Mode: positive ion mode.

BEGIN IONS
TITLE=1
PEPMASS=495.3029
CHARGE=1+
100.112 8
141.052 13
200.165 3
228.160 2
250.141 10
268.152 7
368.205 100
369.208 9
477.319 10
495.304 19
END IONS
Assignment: Ion C24H44N2NaO7+, likely [M+Na]+ of C24H44N2O7; structure open. Class: Peptidomimetics. Estimated probability 0.99. Observed at 245 s.
Assigned peaks: 100.112: C6H14N+ | 141.052: C5H10NaO3+ | 250.141: C12H21NNaO3+ | 268.152: C12H23NNaO4+ | 368.205: C17H31NNaO6+ (C7H13NO lost) | 495.304: C24H44N2NaO7+ precursor

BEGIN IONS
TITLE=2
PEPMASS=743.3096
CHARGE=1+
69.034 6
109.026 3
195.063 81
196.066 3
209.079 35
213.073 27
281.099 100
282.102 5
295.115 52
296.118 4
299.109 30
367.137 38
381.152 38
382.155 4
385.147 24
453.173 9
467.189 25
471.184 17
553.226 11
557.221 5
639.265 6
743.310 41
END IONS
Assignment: Ion C33H52NaO17+, likely [M+Na]+ of C33H52O17; structure open. Estimated probability 0.99. Observed at 245 s.
Assigned peaks: 69.034: C4H5O+ | 195.063: C8H12NaO4+ | 209.079: C9H14NaO4+ | 213.073: C8H14NaO5+ | 281.099: C12H18NaO6+ | 295.115: C13H20NaO6+ | 299.109: C12H20NaO7+ | 367.137: C16H24NaO8+ | 381.152: C17H26NaO8+ | 385.147: C16H26NaO9+ | 453.173: C20H30NaO10+ | 743.310: C33H52NaO17+ precursor
Possible structures for C33H52O17 [M+Na]+ (probability): COC(=O)CC(C)OC(=O)CC(C)OC(=O)CC(C)OC(=O)CC(C)OC(=O)CC(C)OC(=O)CC(C)OC(=O)CC(C)OC(=O)CC(C)O (in silico): 16% | not listed: 84%

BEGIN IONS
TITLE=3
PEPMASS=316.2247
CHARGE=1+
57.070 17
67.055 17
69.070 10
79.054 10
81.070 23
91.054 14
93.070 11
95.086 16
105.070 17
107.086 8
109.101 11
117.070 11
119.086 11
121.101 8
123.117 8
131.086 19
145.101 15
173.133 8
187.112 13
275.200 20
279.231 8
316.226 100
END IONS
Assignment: The ion is C18H31NNaO2+. Another ion of the same compound would help confirm this. Estimated probability 0.96. Observed at 247 s.
Assigned peaks: 57.070: C4H9+ | 67.055: C5H7+ | 69.070: C5H9+ | 79.054: C6H7+ | 81.070: C6H9+ | 91.054: C7H7+ | 93.070: C7H9+ | 95.086: C7H11+ | 105.070: C8H9+ | 107.086: C8H11+ | 109.101: C8H13+ | 117.070: C9H9+ (C9H22NNaO2 lost) | 119.086: C9H11+ (C9H20NNaO2 lost) | 121.101: C9H13+ (C9H18NNaO2 lost) | 123.117: C9H15+ (C9H16NNaO2 lost) | 131.086: C10H11+ (C8H20NNaO2 lost) | 145.101: C11H13+ (C7H18NNaO2 lost) | 173.133: C13H17+ (C5H14NNaO2 lost) | 275.200: C18H27O2+ (H4NNa lost) | 279.231: C18H31O2+ (NNa lost) | 316.226: C18H31NNaO2+ precursor

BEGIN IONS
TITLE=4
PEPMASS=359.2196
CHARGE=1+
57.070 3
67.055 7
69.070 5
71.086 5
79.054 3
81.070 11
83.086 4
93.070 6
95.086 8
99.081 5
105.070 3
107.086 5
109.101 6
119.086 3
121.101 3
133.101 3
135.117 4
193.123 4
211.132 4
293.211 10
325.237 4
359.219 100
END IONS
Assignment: Ion C20H32NaO4+, likely [M+Na]+ of C20H32O4; structure open. Estimated probability 0.93. Observed at 249 s.
Assigned peaks: 57.070: C4H9+ | 67.055: C5H7+ | 69.070: C5H9+ | 71.086: C5H11+ | 79.054: C6H7+ | 81.070: C6H9+ | 83.086: C6H11+ | 93.070: C7H9+ | 95.086: C7H11+ | 99.081: C6H11O+ | 105.070: C8H9+ | 107.086: C8H11+ | 109.101: C8H13+ | 119.086: C9H11+ | 121.101: C9H13+ | 133.101: C10H13+ | 135.117: C10H15+ | 193.123: C12H17O2+ (C8H15NaO2 lost) | 211.132: C12H19O3+ (C8H13NaO lost) | 293.211: C18H29O3+ (C2H3NaO lost) | 359.219: C20H32NaO4+ precursor

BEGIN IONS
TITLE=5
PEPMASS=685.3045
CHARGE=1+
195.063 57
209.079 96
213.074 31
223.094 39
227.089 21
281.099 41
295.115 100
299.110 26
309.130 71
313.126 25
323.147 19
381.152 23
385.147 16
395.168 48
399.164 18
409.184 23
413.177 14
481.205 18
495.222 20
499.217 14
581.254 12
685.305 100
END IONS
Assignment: Ion C31H50NaO15+, likely [M+Na]+ of C31H50O15; structure open. Estimated probability 0.96. Observed at 253 s.
Assigned peaks: 195.063: C8H12NaO4+ | 209.079: C9H14NaO4+ | 213.074: C8H14NaO5+ | 223.094: C10H16NaO4+ | 227.089: C9H16NaO5+ | 281.099: C12H18NaO6+ | 295.115: C13H20NaO6+ | 299.110: C12H20NaO7+ | 309.130: C14H22NaO6+ | 313.126: C13H22NaO7+ | 323.147: C15H24NaO6+ | 381.152: C17H26NaO8+ | 385.147: C16H26NaO9+ | 413.177: C18H30NaO9+ | 685.305: C31H50NaO15+ precursor

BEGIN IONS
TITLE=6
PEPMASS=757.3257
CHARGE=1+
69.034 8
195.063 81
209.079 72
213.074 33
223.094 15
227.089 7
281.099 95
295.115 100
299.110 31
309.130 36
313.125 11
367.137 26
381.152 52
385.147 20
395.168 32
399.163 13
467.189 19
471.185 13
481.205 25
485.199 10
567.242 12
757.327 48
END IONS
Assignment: Ion C34H54NaO17+, likely [M+Na]+ of C34H54O17; structure open. Class: Carboxylic acids and derivatives. Estimated probability 0.93. Observed at 254 s.
Assigned peaks: 69.034: C4H5O+ | 195.063: C8H12NaO4+ | 209.079: C9H14NaO4+ | 213.074: C8H14NaO5+ | 223.094: C10H16NaO4+ | 227.089: C9H16NaO5+ | 281.099: C12H18NaO6+ | 295.115: C13H20NaO6+ | 299.110: C12H20NaO7+ | 309.130: C14H22NaO6+ | 313.125: C13H22NaO7+ | 385.147: C16H26NaO9+ | 399.163: C17H28NaO9+ | 485.199: C21H34NaO11+ | 757.327: C34H54NaO17+ precursor

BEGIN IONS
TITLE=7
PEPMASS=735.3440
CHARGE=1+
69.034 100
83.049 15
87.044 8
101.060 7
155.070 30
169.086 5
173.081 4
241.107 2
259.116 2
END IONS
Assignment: The ion is C34H55O17+. Another ion of the same compound would help confirm this. Estimated probability 0.91. Observed at 254 s.
Assigned peaks: 69.034: C4H5O+ | 83.049: C5H7O+ | 87.044: C4H7O2+ | 101.060: C5H9O2+ | 155.070: C8H11O3+ | 169.086: C9H13O3+

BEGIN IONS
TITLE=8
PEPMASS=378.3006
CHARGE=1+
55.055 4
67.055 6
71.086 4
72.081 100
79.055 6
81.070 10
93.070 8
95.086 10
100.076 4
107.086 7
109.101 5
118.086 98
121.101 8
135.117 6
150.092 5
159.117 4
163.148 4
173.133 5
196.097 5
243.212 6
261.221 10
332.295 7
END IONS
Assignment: The ion is C23H40NO3+. Class: Carboxylic acids and derivatives. Estimated probability 1.00. Observed at 259 s.
Assigned peaks: 55.055: C4H7+ | 67.055: C5H7+ | 71.086: C5H11+ | 72.081: C4H10N+ | 79.055: C6H7+ | 81.070: C6H9+ | 93.070: C7H9+ | 95.086: C7H11+ | 100.076: C5H10NO+ | 107.086: C8H11+ | 109.101: C8H13+ | 118.086: C5H12NO2+ | 121.101: C9H13+ | 135.117: C10H15+ | 150.092: C9H12NO+ | 163.148: C12H19+ | 173.133: C13H17+ | 196.097: C10H14NO3+ (C13H26 lost) | 243.212: C18H27+ (C5H13NO3 lost) | 261.221: C18H29O+ (C5H11NO2 lost) | 332.295: C22H38NO+ (CH2O2 lost)

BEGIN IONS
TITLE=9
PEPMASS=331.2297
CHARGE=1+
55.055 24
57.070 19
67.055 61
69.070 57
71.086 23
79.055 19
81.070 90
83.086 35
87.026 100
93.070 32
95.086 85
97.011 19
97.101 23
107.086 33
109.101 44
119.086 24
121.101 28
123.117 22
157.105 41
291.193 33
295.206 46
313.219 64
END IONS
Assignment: Formula C18H34O3S ([M+H]+), rings plus double bonds: 2. No structure assigned. Observed at 262 s.
Assigned peaks: 55.055: C4H7+ | 57.070: C4H9+ | 67.055: C5H7+ | 69.070: C5H9+ | 71.086: C5H11+ | 79.055: C6H7+ | 81.070: C6H9+ | 83.086: C6H11+ | 87.026: C4H7S+ | 93.070: C7H9+ | 95.086: C7H11+ | 97.011: C5H5S+ | 97.101: C7H13+ | 107.086: C8H11+ | 109.101: C8H13+ | 119.086: C9H11+ | 121.101: C9H13+ | 123.117: C9H15+ | 157.105: C9H17S+ (C9H18O3 lost) | 313.219: C18H33O2S+ (H2O lost)

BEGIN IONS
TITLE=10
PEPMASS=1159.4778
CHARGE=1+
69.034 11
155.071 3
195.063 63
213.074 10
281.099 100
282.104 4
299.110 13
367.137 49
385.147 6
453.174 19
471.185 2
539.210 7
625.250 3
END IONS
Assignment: Not annotated. Observed at 266 s.

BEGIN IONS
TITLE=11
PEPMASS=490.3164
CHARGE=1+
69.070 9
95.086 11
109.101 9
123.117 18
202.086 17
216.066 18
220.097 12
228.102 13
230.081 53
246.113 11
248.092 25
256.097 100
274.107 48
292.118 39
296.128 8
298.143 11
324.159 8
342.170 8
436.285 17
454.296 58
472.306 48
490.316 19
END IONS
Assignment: Level 2: C28H43NO6 | [M+H]+ | CCC(C)CC(C)C=C(C)C1OC(c2c(O)c(C3(O)CCC(=O)CC3O)cn(C)c2=O)CCC1C. Compound class: Lipids and lipid-like molecules > Prenol lipids. Observed at 266 s.
Assigned peaks: 109.101: C8H13+ | 123.117: C9H15+ | 202.086: C12H12NO2+ | 216.066: C12H10NO3+ | 220.097: C12H14NO3+ | 228.102: C14H14NO2+ | 230.081: C13H12NO3+ | 246.113: C14H16NO3+ | 248.092: C13H14NO4+ | 256.097: C15H14NO3+ | 274.107: C15H16NO4+ | 292.118: C15H18NO5+ (C13H26O lost) | 436.285: C28H38NO3+ (3 H2O lost) | 454.296: C28H40NO4+ (2 H2O lost) | 472.306: C28H42NO5+ (H2O lost) | 490.316: C28H44NO6+ precursor

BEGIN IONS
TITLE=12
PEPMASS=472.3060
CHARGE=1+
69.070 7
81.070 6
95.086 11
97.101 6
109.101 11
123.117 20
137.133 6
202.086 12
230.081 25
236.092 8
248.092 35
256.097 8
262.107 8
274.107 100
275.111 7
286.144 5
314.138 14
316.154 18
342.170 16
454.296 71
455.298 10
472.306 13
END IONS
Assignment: The ion is C28H42NO5+. Class: Prenol lipids. Estimated probability 1.00. May be an in-source fragment of scan 11. Observed at 267 s.
Assigned peaks: 69.070: C5H9+ | 81.070: C6H9+ | 95.086: C7H11+ | 97.101: C7H13+ | 109.101: C8H13+ | 123.117: C9H15+ | 137.133: C10H17+ | 202.086: C12H12NO2+ | 230.081: C13H12NO3+ | 236.092: C12H14NO4+ | 248.092: C13H14NO4+ | 256.097: C15H14NO3+ | 262.107: C14H16NO4+ | 274.107: C15H16NO4+ (C13H26O lost) | 286.144: C17H20NO3+ (C11H22O2 lost) | 314.138: C18H20NO4+ (C10H22O lost) | 316.154: C18H22NO4+ (C10H20O lost) | 342.170: C20H24NO4+ (C8H18O lost) | 454.296: C28H40NO4+ (H2O lost) | 472.306: C28H42NO5+ precursor

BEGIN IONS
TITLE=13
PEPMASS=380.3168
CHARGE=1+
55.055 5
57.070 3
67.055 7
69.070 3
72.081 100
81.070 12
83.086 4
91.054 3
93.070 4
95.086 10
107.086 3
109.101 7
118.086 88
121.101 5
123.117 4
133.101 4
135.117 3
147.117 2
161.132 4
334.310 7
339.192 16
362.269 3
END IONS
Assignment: Ion C23H42NO3+, likely [M+H]+ of C23H41NO3; structure open. Estimated probability 0.96. Observed at 270 s.
Assigned peaks: 55.055: C4H7+ | 67.055: C5H7+ | 72.081: C4H10N+ | 81.070: C6H9+ | 93.070: C7H9+ | 95.086: C7H11+ | 109.101: C8H13+ | 118.086: C5H12NO2+ | 121.101: C9H13+ | 123.117: C9H15+ | 334.310: C22H40NO+ (CH2O2 lost)

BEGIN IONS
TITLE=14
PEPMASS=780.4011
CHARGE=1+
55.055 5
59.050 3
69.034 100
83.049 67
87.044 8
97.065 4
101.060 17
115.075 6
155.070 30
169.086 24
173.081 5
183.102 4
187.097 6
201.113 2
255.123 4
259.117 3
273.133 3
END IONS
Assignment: Ion C36H62NO17+, likely [M+NH4]+ of C36H58O17; structure open. Estimated probability 0.94. Observed at 271 s.
Assigned peaks: 55.055: C4H7+ | 69.034: C4H5O+ | 83.049: C5H7O+ | 87.044: C4H7O2+ | 97.065: C6H9O+ | 101.060: C5H9O2+ | 115.075: C6H11O2+ | 155.070: C8H11O3+ | 169.086: C9H13O3+ | 173.081: C8H13O4+ | 187.097: C9H15O4+

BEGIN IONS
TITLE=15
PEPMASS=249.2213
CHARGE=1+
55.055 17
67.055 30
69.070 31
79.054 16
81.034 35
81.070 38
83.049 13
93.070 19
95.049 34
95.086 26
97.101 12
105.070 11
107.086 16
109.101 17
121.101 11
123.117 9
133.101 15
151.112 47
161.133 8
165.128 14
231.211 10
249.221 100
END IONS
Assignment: The ion is C17H29O+. Estimated probability 0.98. Observed at 273 s.
Assigned peaks: 55.055: C4H7+ (C13H22O lost) | 67.055: C5H7+ (C12H22O lost) | 69.070: C5H9+ (C12H20O lost) | 79.054: C6H7+ (C11H22O lost) | 81.034: C5H5O+ (C12H24 lost) | 81.070: C6H9+ (C11H20O lost) | 83.049: C5H7O+ (C12H22 lost) | 93.070: C7H9+ (C10H20O lost) | 95.049: C6H7O+ (C11H22 lost) | 95.086: C7H11+ (C10H18O lost) | 97.101: C7H13+ (C10H16O lost) | 105.070: C8H9+ (C9H20O lost) | 107.086: C8H11+ (C9H18O lost) | 109.101: C8H13+ (C9H16O lost) | 121.101: C9H13+ (C8H16O lost) | 123.117: C9H15+ (C8H14O lost) | 133.101: C10H13+ (C7H16O lost) | 151.112: C10H15O+ (C7H14 lost) | 161.133: C12H17+ (C5H12O lost) | 165.128: C11H17O+ (C6H12 lost) | 231.211: C17H27+ (H2O lost) | 249.221: C17H29O+ precursor

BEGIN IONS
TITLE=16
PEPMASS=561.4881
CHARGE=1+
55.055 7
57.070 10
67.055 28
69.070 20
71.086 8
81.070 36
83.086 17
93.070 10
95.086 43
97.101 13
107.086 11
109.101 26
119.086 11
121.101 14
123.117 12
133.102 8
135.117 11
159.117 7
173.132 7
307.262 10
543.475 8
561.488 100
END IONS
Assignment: The ion is C36H65O4+. Estimated probability 1.00. Observed at 274 s.
Assigned peaks: 55.055: C4H7+ | 57.070: C4H9+ | 67.055: C5H7+ | 69.070: C5H9+ | 71.086: C5H11+ | 81.070: C6H9+ | 83.086: C6H11+ | 93.070: C7H9+ | 95.086: C7H11+ | 97.101: C7H13+ | 107.086: C8H11+ | 109.101: C8H13+ | 119.086: C9H11+ | 121.101: C9H13+ | 123.117: C9H15+ | 133.102: C10H13+ | 135.117: C10H15+ | 159.117: C12H15+ | 173.132: C13H17+ | 307.262: C20H35O2+ | 543.475: C36H63O3+ (H2O lost) | 561.488: C36H65O4+ precursor

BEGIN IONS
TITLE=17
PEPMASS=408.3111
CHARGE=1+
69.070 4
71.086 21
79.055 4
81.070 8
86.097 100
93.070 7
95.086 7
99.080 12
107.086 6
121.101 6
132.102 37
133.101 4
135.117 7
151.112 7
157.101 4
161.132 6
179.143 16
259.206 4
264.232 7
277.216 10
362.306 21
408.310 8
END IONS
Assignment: Level 3: related to FA 16:2 amide of leucine, with +C2H2O (+42.0106 Da). Formula C24H41NO4, [M+H]+. The link is tentative. Observed at 274 s.
Assigned peaks: 69.070: C5H9+ | 71.086: C5H11+ | 79.055: C6H7+ | 81.070: C6H9+ | 86.097: C5H12N+ | 93.070: C7H9+ | 95.086: C7H11+ | 99.080: C6H11O+ | 107.086: C8H11+ | 121.101: C9H13+ | 132.102: C6H14NO2+ | 133.101: C10H13+ | 135.117: C10H15+ | 151.112: C10H15O+ | 161.132: C12H17+ | 179.143: C12H19O+ | 259.206: C18H27O+ (C6H15NO3 lost) | 264.232: C17H30NO+ (C7H12O3 lost) | 277.216: C18H29O2+ (C6H13NO2 lost) | 362.306: C23H40NO2+ (CH2O2 lost) | 408.310: C24H42NO4+ precursor

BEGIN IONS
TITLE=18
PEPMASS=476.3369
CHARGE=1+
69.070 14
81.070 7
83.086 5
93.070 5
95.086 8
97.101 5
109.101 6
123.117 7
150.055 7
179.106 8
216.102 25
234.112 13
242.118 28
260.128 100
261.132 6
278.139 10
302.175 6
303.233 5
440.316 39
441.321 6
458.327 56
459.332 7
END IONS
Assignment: The ion is C28H46NO5+. Estimated probability 0.99. Observed at 275 s.
Assigned peaks: 69.070: C5H9+ | 81.070: C6H9+ | 83.086: C6H11+ | 93.070: C7H9+ | 95.086: C7H11+ | 97.101: C7H13+ | 109.101: C8H13+ | 123.117: C9H15+ | 150.055: C8H8NO2+ | 179.106: C11H15O2+ | 216.102: C13H14NO2+ | 234.112: C13H16NO3+ | 242.118: C15H16NO2+ | 260.128: C15H18NO3+ | 278.139: C15H20NO4+ (C13H26O lost) | 302.175: C18H24NO3+ (C10H22O2 lost) | 303.233: C20H31O2+ (C8H15NO3 lost) | 440.316: C28H42NO3+ (2 H2O lost) | 458.327: C28H44NO4+ (H2O lost)

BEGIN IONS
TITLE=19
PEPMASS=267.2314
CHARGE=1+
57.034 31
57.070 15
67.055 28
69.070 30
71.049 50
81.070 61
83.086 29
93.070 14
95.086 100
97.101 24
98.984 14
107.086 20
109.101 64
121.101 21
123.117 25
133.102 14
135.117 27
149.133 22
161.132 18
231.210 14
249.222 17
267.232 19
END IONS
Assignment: The ion is C17H31O2+. Estimated probability 1.00. Observed at 277 s.
Assigned peaks: 57.034: C3H5O+ | 57.070: C4H9+ | 67.055: C5H7+ | 69.070: C5H9+ (C12H22O2 lost) | 71.049: C4H7O+ (C13H24O lost) | 81.070: C6H9+ (C11H22O2 lost) | 83.086: C6H11+ (C11H20O2 lost) | 93.070: C7H9+ (C10H22O2 lost) | 95.086: C7H11+ (C10H20O2 lost) | 97.101: C7H13+ (C10H18O2 lost) | 107.086: C8H11+ (C9H20O2 lost) | 109.101: C8H13+ (C9H18O2 lost) | 121.101: C9H13+ (C8H18O2 lost) | 123.117: C9H15+ (C8H16O2 lost) | 133.102: C10H13+ (C7H18O2 lost) | 135.117: C10H15+ (C7H16O2 lost) | 149.133: C11H17+ (C6H14O2 lost) | 231.210: C17H27+ (2 H2O lost) | 249.222: C17H29O+ (H2O lost) | 267.232: C17H31O2+ precursor

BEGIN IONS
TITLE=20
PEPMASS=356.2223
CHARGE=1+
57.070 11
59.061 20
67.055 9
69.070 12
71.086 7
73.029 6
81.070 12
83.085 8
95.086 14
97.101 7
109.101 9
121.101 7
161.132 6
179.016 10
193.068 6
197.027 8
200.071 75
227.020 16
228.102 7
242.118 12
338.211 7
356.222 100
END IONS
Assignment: The ion is C22H30NO3+. Estimated probability 1.00. Observed at 279 s.
Assigned peaks: 57.070: C4H9+ | 67.055: C5H7+ | 69.070: C5H9+ | 71.086: C5H11+ | 73.029: C3H5O2+ | 81.070: C6H9+ | 83.085: C6H11+ | 95.086: C7H11+ | 97.101: C7H13+ | 109.101: C8H13+ | 121.101: C9H13+ | 161.132: C12H17+ (C10H13NO3 lost) | 200.071: C12H10NO2+ (C10H20O lost) | 228.102: C14H14NO2+ (C8H16O lost) | 242.118: C15H16NO2+ (C7H14O lost) | 338.211: C22H28NO2+ (H2O lost) | 356.222: C22H30NO3+ precursor

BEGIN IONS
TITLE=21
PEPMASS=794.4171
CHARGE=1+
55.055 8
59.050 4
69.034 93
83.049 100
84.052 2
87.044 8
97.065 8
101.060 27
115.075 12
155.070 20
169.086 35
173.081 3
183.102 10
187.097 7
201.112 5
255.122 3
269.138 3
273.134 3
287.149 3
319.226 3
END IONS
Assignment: Ion C37H64NO17+, likely [M+NH4]+ of C37H60O17; structure open. Estimated probability 0.96. Observed at 279 s.
Assigned peaks: 55.055: C4H7+ | 59.050: C3H7O+ | 69.034: C4H5O+ | 83.049: C5H7O+ | 87.044: C4H7O2+ | 97.065: C6H9O+ | 101.060: C5H9O2+ | 115.075: C6H11O2+ | 155.070: C8H11O3+ | 169.086: C9H13O3+ | 183.102: C10H15O3+ | 187.097: C9H15O4+ | 201.112: C10H17O4+

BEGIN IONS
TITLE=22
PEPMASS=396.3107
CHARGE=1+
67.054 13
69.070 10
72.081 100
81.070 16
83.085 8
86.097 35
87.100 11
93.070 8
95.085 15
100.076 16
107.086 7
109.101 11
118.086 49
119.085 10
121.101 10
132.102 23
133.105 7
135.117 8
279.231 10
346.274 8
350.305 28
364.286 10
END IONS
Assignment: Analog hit: FA 18:3 amide of norvaline | [M+H]+ | delta +18.0106 | +H2O. That gives C23H42NO4+. Likely change: water added: a hydrated form, or a less dehydrated ion of the same compound. Treat the relationship as a lead only. Observed at 280 s.
Assigned peaks: 67.054: C5H7+ | 69.070: C5H9+ | 72.081: C4H10N+ | 81.070: C6H9+ | 83.085: C6H11+ | 93.070: C7H9+ | 95.085: C7H11+ | 100.076: C5H10NO+ | 107.086: C8H11+ | 109.101: C8H13+ | 118.086: C5H12NO2+ | 119.085: C9H11+ | 121.101: C9H13+ | 135.117: C10H15+ | 279.231: C18H31O2+ (C5H11NO2 lost) | 350.305: C22H40NO2+ (CH2O2 lost)

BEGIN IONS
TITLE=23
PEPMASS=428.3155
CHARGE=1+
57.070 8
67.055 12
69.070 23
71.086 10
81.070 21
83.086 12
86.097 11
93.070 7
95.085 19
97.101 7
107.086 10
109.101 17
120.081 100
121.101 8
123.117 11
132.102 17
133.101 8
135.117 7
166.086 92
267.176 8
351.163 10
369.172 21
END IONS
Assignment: Tentative: FA 18:2 amide of phenylalanine (C27H41NO3, [M+H]+). Double-bond position and branching are not determined. Belongs to N-acyl amide. Observed at 282 s.
Assigned peaks: 57.070: C4H9+ | 67.055: C5H7+ | 69.070: C5H9+ | 71.086: C5H11+ | 81.070: C6H9+ | 83.086: C6H11+ | 93.070: C7H9+ | 95.085: C7H11+ | 97.101: C7H13+ | 107.086: C8H11+ | 109.101: C8H13+ | 120.081: C8H10N+ | 121.101: C9H13+ | 123.117: C9H15+ | 133.101: C10H13+ | 135.117: C10H15+ | 166.086: C9H12NO2+

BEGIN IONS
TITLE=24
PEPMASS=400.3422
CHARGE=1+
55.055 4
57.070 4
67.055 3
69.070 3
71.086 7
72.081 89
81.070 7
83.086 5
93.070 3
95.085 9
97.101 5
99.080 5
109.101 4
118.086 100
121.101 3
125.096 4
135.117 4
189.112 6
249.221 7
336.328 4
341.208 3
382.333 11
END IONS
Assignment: Level 3: related to the [M+H]+ ion of 3-hydroxylauroyl 2-aminopentanoic acid, CCCCCCCCCC(O)CC(=O)NC(CCC)C(=O)O, with +C6H12 (+84.0939 Da). Formula C23H45NO4, [M+H]+. Probably C6H12 more (longer chain); the site is not known. Treat the relationship as a lead only. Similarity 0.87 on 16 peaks. Observed at 283 s.
Assigned peaks: 55.055: C4H7+ | 57.070: C4H9+ | 67.055: C5H7+ | 69.070: C5H9+ | 71.086: C5H11+ | 72.081: C4H10N+ | 81.070: C6H9+ | 83.086: C6H11+ | 93.070: C7H9+ | 95.085: C7H11+ | 97.101: C7H13+ | 109.101: C8H13+ | 118.086: C5H12NO2+ | 121.101: C9H13+ | 135.117: C10H15+ | 336.328: C22H42NO+ (CH2O2 + H2O lost) | 382.333: C23H44NO3+ (H2O lost)

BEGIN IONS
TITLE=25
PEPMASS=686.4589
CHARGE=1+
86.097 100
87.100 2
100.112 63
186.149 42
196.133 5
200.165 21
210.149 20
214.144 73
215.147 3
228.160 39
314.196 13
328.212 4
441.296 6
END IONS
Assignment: Ion C35H64N3O10+, likely [M+H]+ of C35H63N3O10; structure open. Class: Peptidomimetics. Estimated probability 0.94. Observed at 283 s.
Assigned peaks: 86.097: C5H12N+ | 100.112: C6H14N+ | 186.149: C10H20NO2+ | 196.133: C11H18NO2+ | 200.165: C11H22NO2+ | 210.149: C12H20NO2+ | 214.144: C11H20NO3+ | 228.160: C12H22NO3+ | 314.196: C16H28NO5+ | 441.296: C23H41N2O6+

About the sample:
Source given for the study: environmental samples
MS platform: Q Exactive
Preparation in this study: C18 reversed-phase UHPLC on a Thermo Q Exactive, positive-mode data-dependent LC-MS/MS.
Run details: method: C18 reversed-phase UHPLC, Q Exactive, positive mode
Study: EMP 500 Metabolomics
Accession: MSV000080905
